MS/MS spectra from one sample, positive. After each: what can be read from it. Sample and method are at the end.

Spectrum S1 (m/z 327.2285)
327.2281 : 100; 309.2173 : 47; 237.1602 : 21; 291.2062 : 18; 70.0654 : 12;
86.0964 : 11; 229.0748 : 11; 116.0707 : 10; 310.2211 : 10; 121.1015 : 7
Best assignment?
Best ion formula, uncertain: C17H31N2O4+. This ion alone may not settle the call. Estimated probability 0.74. RT = 2.6 min.
Fragment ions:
  m/z 70.0654 C4H8N+
  m/z 86.0964 C5H12N+
  m/z 116.0707 C5H10NO2+
  m/z 121.1015 C9H13+
  m/z 237.1602 C13H21N2O2+ (C4H10O2 lost)
  m/z 291.2062 C17H27N2O2+ (2 H2O lost)
  m/z 309.2173 C17H29N2O3+ (H2O lost)
  m/z 327.2281 C17H31N2O4+ (precursor)

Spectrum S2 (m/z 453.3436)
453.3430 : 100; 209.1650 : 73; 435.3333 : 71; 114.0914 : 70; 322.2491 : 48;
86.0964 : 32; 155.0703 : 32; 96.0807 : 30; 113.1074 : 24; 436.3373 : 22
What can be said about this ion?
Composition C24H45N4O4+; not identified further. Likely class: Lactams. Estimated probability 0.95. RT = 2.7 min.
Fragment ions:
  m/z 86.0964 C5H12N+
  m/z 96.0807 C6H10N+
  m/z 113.1074 C6H13N2+
  m/z 114.0914 C6H12NO+
  m/z 155.0703 C8H11O3+
  m/z 209.1650 C12H21N2O+
  m/z 322.2491 C18H32N3O2+ (C6H13NO2 lost)
  m/z 435.3333 C24H43N4O3+ (H2O lost)
  m/z 453.3430 C24H45N4O4+ (precursor)

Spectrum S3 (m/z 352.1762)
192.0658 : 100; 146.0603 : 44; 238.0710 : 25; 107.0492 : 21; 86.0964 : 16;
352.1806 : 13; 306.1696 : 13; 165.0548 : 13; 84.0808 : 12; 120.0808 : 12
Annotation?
Ion C18H26NO6+, likely [M+H]+ of C18H25NO6; structure open. Likely class: Carboxylic acids and derivatives. Estimated probability 0.90. RT = 2.8 min.
Fragment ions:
  m/z 84.0808 C5H10N+
  m/z 86.0964 C5H12N+
  m/z 107.0492 C7H7O+
  m/z 120.0808 C8H10N+
  m/z 146.0603 C9H8NO+
  m/z 165.0548 C9H9O3+ (C9H17NO3 lost)
  m/z 192.0658 C10H10NO3+ (C8H16O3 lost)
  m/z 238.0710 C11H12NO5+ (C7H14O lost)
  m/z 306.1696 C17H24NO4+ (CH2O2 lost)

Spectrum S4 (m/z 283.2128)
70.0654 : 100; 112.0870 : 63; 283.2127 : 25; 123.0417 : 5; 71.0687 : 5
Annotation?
Ion C14H27N4O2+; neutral C14H26N4O2, RDBE 4; structure open. RT = 2.8 min.
Fragment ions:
  m/z 70.0654 C4H8N+
  m/z 112.0870 C5H10N3+ (C9H17NO2 lost)
  m/z 283.2127 C14H27N4O2+ (precursor)

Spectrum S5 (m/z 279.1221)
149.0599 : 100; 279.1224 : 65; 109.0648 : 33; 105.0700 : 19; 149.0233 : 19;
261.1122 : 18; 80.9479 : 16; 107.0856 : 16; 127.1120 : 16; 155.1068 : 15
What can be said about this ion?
Composition C15H19O5+; not identified further. Estimated probability 0.94. RT = 3.5 min.
Fragment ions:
  m/z 105.0700 C8H9+ (C7H10O5 lost)
  m/z 107.0856 C8H11+ (C7H8O5 lost)
  m/z 109.0648 C7H9O+ (C8H10O4 lost)
  m/z 127.1120 C8H15O+ (C7H4O4 lost)
  m/z 149.0233 C8H5O3+ (C7H14O2 lost)
  m/z 149.0599 C9H9O2+ (C6H10O3 lost)
  m/z 155.1068 C9H15O2+ (C6H4O3 lost)
  m/z 261.1122 C15H17O4+ (H2O lost)
  m/z 279.1224 C15H19O5+ (precursor)
